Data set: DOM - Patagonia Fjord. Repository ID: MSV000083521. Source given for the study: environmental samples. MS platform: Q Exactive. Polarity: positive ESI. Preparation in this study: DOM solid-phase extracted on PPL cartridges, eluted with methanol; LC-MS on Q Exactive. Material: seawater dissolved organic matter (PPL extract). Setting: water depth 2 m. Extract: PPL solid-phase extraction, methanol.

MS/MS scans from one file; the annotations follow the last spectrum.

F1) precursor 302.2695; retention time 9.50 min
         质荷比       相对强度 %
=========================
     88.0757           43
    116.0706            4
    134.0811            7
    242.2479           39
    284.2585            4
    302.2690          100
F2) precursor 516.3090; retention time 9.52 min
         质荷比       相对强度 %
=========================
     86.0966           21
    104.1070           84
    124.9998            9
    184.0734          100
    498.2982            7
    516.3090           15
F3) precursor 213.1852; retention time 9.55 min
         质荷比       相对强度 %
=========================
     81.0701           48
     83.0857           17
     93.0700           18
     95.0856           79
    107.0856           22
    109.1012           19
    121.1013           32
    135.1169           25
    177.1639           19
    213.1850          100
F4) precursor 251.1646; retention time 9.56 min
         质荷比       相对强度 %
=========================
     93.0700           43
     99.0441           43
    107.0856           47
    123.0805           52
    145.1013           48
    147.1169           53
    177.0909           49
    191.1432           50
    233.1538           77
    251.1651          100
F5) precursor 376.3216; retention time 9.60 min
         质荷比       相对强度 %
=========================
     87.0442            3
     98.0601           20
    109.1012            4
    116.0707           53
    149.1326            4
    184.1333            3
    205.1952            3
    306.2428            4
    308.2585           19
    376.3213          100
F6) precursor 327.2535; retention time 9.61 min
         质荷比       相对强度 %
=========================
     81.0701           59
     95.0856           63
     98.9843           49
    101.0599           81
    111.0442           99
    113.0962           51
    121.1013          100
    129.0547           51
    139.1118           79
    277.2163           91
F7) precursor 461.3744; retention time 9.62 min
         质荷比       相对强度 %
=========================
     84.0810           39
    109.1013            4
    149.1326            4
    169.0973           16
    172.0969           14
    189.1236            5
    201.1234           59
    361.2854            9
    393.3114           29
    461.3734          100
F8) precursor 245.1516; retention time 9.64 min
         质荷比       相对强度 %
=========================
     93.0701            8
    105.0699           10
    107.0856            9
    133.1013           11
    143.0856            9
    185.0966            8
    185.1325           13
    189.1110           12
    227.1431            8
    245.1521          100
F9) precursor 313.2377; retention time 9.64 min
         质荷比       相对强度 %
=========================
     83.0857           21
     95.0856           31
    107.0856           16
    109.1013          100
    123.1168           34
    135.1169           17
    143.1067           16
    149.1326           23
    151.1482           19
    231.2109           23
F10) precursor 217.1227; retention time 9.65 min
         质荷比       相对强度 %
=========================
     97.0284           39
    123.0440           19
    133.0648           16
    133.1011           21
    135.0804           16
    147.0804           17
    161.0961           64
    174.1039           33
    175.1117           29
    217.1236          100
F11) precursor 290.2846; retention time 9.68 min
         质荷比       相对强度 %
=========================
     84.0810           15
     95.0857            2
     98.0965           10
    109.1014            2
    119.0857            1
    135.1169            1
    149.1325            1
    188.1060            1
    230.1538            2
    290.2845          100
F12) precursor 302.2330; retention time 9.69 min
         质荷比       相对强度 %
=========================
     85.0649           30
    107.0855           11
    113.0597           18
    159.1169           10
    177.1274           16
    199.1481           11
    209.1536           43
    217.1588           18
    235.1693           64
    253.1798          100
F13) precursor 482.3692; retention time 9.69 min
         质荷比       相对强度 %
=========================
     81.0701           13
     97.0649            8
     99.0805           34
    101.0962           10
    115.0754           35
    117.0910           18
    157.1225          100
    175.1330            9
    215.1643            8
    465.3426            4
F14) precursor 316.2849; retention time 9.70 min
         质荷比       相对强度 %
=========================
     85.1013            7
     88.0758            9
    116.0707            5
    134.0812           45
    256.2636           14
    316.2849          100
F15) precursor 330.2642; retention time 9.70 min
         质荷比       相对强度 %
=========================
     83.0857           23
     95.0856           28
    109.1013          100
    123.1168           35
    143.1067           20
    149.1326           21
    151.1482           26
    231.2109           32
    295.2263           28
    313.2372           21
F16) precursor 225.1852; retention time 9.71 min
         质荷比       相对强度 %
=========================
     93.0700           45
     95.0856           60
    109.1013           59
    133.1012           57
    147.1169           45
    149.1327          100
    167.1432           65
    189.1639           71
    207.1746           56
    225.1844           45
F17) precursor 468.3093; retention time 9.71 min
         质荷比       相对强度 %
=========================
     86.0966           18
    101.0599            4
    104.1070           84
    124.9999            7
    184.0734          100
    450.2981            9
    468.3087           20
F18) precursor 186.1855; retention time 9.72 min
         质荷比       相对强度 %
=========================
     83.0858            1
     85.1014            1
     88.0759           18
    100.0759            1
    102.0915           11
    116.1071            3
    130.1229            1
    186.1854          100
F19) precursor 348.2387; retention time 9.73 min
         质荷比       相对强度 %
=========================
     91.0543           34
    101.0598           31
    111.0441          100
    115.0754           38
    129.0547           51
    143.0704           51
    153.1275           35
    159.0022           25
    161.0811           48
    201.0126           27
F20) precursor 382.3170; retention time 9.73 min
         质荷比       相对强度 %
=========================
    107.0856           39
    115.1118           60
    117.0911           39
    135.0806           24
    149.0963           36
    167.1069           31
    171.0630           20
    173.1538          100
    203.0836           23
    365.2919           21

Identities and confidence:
F1 (302.2695): The ion is C17H36NO3+.
Assigned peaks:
302.2690 C17H36NO3+ precursor
284.2585 C17H34NO2+ loss of H2O
242.2479 C15H32NO+ loss of C2H4O2
134.0811 C5H12NO3+ loss of C12H24
116.0706 C5H10NO2+ loss of C12H26O
88.0757 C4H10NO+
F2 (516.3090): Lipid: LPC 18:4 (C26H46NO7P, [M+H]+).
Assigned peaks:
516.3090 C26H47NO7P+ precursor
498.2982 C26H45NO6P+ loss of H2O
184.0734 C5H15NO4P+
124.9998 C2H6O4P+
104.1070 C5H14NO+
86.0966 C5H12N+
F3 (213.1852): Ion C13H25O2+, likely [M+H]+ of C13H24O2; structure open.
Assigned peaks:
213.1850 C13H25O2+ precursor
177.1639 C13H21+ loss of 2 H2O
135.1169 C10H15+ loss of C3H10O2
109.1012 C8H13+ loss of C5H12O2
107.0856 C8H11+ loss of C5H14O2
95.0856 C7H11+ loss of C6H14O2
93.0700 C7H9+ loss of C6H16O2
83.0857 C6H11+ loss of C7H14O2
81.0701 C6H9+ loss of C7H16O2
F4 (251.1646): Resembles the [M+H]+ spectrum of 1-methyl-4-(6-methylhept-5-en-2-yl)-2,3-dioxabicyclo[2.2.2]oct-5-ene (CC(C)=CCCC(C)C12C=CC(C)(CC1)OO2, m/z 237.1849); the precursor differs by +O -H2. Ion C15H23O3+, neutral C15H22O3. The link is tentative.
Assigned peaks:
251.1651 C15H23O3+ precursor
233.1538 C15H21O2+ loss of H2O
191.1432 C13H19O+ loss of C2H4O2
177.0909 C11H13O2+ loss of C4H10O
147.1169 C11H15+ loss of C4H8O3
145.1013 C11H13+ loss of C4H10O3
107.0856 C8H11+ loss of C7H12O3
99.0441 C5H7O2+ loss of C10H16O
93.0700 C7H9+ loss of C8H14O3
F5 (376.3216): The ion is C24H42NO2+. (p = 0.99).
Assigned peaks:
376.3213 C24H42NO2+ precursor
308.2585 C19H34NO2+ loss of C5H8
306.2428 C19H32NO2+ loss of C5H10
205.1952 C15H25+ loss of C9H17NO2
184.1333 C10H18NO2+ loss of C14H24
149.1326 C11H17+
116.0707 C5H10NO2+
109.1012 C8H13+
98.0601 C5H8NO+
87.0442 C4H7O2+
F6 (327.2535): Ion C19H35O4+, likely [M+H]+ of C19H34O4; structure open. (p = 0.83).
Assigned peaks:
277.2163 C18H29O2+ loss of CH6O2
139.1118 C9H15O+ loss of C10H20O3
129.0547 C6H9O3+ loss of C13H26O
113.0962 C7H13O+
111.0442 C6H7O2+
101.0599 C5H9O2+
95.0856 C7H11+
81.0701 C6H9+
F7 (461.3744): Ion C28H49N2O3+, likely [M+H]+ of C28H48N2O3; structure open. (p = 0.96).
Assigned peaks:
461.3734 C28H49N2O3+ precursor
393.3114 C23H41N2O3+ loss of C5H8
361.2854 C22H37N2O2+ loss of C6H12O
201.1234 C9H17N2O3+
189.1236 C8H17N2O3+
172.0969 C8H14NO3+
169.0973 C8H13N2O2+
149.1326 C11H17+
109.1013 C8H13+
84.0810 C5H10N+
F8 (245.1516): The ion is C14H22NaO2+. This ion alone may not settle the call.
Assigned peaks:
245.1521 C14H22NaO2+ precursor
185.1325 C14H17+ loss of H5NaO2
143.0856 C11H11+ loss of C3H11NaO2
107.0856 C8H11+ loss of C6H11NaO2
105.0699 C8H9+ loss of C6H13NaO2
93.0701 C7H9+ loss of C7H13NaO2
F9 (313.2377): The ion is C18H33O4+. (p = 1.00).
Assigned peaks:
231.2109 C17H27+ loss of CH6O4
151.1482 C11H19+ loss of C7H14O4
149.1326 C11H17+ loss of C7H16O4
143.1067 C8H15O2+ loss of C10H18O2
135.1169 C10H15+ loss of C8H18O4
123.1168 C9H15+ loss of C9H18O4
109.1013 C8H13+
107.0856 C8H11+
95.0856 C7H11+
83.0857 C6H11+
F10 (217.1227): The ion is C14H17O2+. (p = 0.97).
Assigned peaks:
217.1236 C14H17O2+ precursor
175.1117 C12H15O+ loss of C2H2O
174.1039 C12H14O+•
161.0961 C11H13O+ loss of C3H4O
147.0804 C10H11O+ loss of C4H6O
135.0804 C9H11O+ loss of C5H6O
133.0648 C9H9O+ loss of C5H8O
123.0440 C7H7O2+ loss of C7H10
97.0284 C5H5O2+ loss of C9H12
F11 (290.2846): The ion is C20H36N+.
Assigned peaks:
290.2845 C20H36N+ precursor
149.1325 C11H17+ loss of C9H19N
135.1169 C10H15+ loss of C10H21N
119.0857 C9H11+ loss of C11H25N
109.1014 C8H13+ loss of C12H23N
98.0965 C6H12N+ loss of C14H24
95.0857 C7H11+ loss of C13H25N
84.0810 C5H10N+
F12 (302.2330): Ion C16H32NO4+, likely [M+NH4]+ of C16H28O4; structure open. (p = 0.94).
Assigned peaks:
253.1798 C15H25O3+ loss of CH7NO
235.1693 C15H23O2+ loss of CH9NO2
217.1588 C15H21O+ loss of CH11NO3
209.1536 C13H21O2+ loss of C3H11NO2
199.1481 C15H19+ loss of CH13NO4
159.1169 C12H15+ loss of C4H17NO4
113.0597 C6H9O2+ loss of C10H23NO2
107.0855 C8H11+ loss of C8H21NO4
85.0649 C5H9O+
F13 (482.3692): Ion C24H52NO8+, likely [M+NH4]+ of C24H48O8; structure open. (p = 0.99).
Candidates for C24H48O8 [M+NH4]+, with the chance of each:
C=CCOCC(C)OCC(C)OCC(C)OCC(C)OCC(C)OCC(C)OCC(C)O (in silico) (0.16)
1,5,9,13,17,21,25,29-octaoxacyclodotriacontane, C1COCCCOCCCOCCCOCCCOCCCOCCCOCCCOC1 (0.05)
CCC(C)(C)C(=O)OCCCOCCCOCCCOCCCOCCCOCCCO (0.05)
none of these (0.74)
Assigned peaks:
465.3426 C24H49O8+ loss of NH3
215.1643 C12H23O3+
175.1330 C9H19O3+
157.1225 C9H17O2+
117.0910 C6H13O2+
115.0754 C6H11O2+
101.0962 C6H13O+
99.0805 C6H11O+
97.0649 C6H9O+
81.0701 C6H9+
F14 (316.2849): The ion is C18H38NO3+.
Assigned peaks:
316.2849 C18H38NO3+ precursor
256.2636 C16H34NO+ loss of C2H4O2
134.0812 C5H12NO3+ loss of C13H26
116.0707 C5H10NO2+
88.0758 C4H10NO+
85.1013 C6H13+
F15 (330.2642): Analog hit: Nephrosteranic acid | CCCCCCCCCCCC1OC(=O)C(C)C1C(=O)O | [M+NH4]+ | delta +14.0157 | +CH2. So [M+NH4]+ of C18H32O4. The link is tentative.
Assigned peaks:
313.2372 C18H33O4+ loss of NH3
295.2263 C18H31O3+ loss of H2O + NH3
231.2109 C17H27+ loss of CH9NO4
151.1482 C11H19+ loss of C7H17NO4
149.1326 C11H17+ loss of C7H19NO4
123.1168 C9H15+
109.1013 C8H13+
95.0856 C7H11+
83.0857 C6H11+
F16 (225.1852): The ion is C14H25O2+. (p = 1.00).
Assigned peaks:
225.1844 C14H25O2+ precursor
207.1746 C14H23O+ loss of H2O
189.1639 C14H21+ loss of 2 H2O
167.1432 C11H19O+ loss of C3H6O
149.1327 C11H17+ loss of C3H8O2
147.1169 C11H15+ loss of C3H10O2
109.1013 C8H13+ loss of C6H12O2
95.0856 C7H11+ loss of C7H14O2
93.0700 C7H9+ loss of C7H16O2
F17 (468.3093): [M+H]+ of LPC 14:0, C22H46NO7P (rule-based lipid annotation). The spectrum gives chain length, not branching or attachment site.
Assigned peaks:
468.3087 C22H47NO7P+ precursor
450.2981 C22H45NO6P+ loss of H2O
184.0734 C5H15NO4P+
124.9999 C2H6O4P+
104.1070 C5H14NO+
101.0599 C5H9O2+
86.0966 C5H12N+
F18 (186.1855): Ion C11H24NO+, likely [M+H]+ of C11H23NO; structure open.
Candidates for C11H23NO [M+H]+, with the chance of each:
undecanamide, CCCCCCCCCCC(N)=O (0.49)
none of these (0.51)
Assigned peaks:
186.1854 C11H24NO+ precursor
130.1229 C7H16NO+ loss of C4H8
116.1071 C6H14NO+ loss of C5H10
102.0915 C5H12NO+ loss of C6H12
100.0759 C5H10NO+ loss of C6H14
88.0759 C4H10NO+ loss of C7H14
85.1014 C6H13+ loss of C5H11NO
83.0858 C6H11+ loss of C5H13NO
F19 (348.2387): Ion C17H34NO6+, likely [M+NH4]+ of C17H30O6; structure open. (p = 0.96).
Assigned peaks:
161.0811 C7H13O4+ loss of C10H21NO2
153.1275 C10H17O+ loss of C7H17NO5
143.0704 C7H11O3+
129.0547 C6H9O3+
115.0754 C6H11O2+
111.0441 C6H7O2+
101.0598 C5H9O2+
91.0543 C7H7+
F20 (382.3170): Ion C19H44NO6+, likely [M+NH4]+ of C19H40O6; structure open.
Candidates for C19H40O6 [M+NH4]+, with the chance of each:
5,8,11,14-tetramethyl-4,7,10,13,16-pentaoxaicosan-2-ol, CCCCOCC(C)OCC(C)OCC(C)OCC(C)OCC(C)O (0.07)
CCCCOC(C)COC(C)COC(C)COC(C)COC(C)CO (0.04)
none of these (0.89)
Assigned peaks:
173.1538 C10H21O2+
167.1069 C10H15O2+
149.0963 C10H13O+
135.0806 C9H11O+
117.0911 C6H13O2+
115.1118 C7H15O+
107.0856 C8H11+
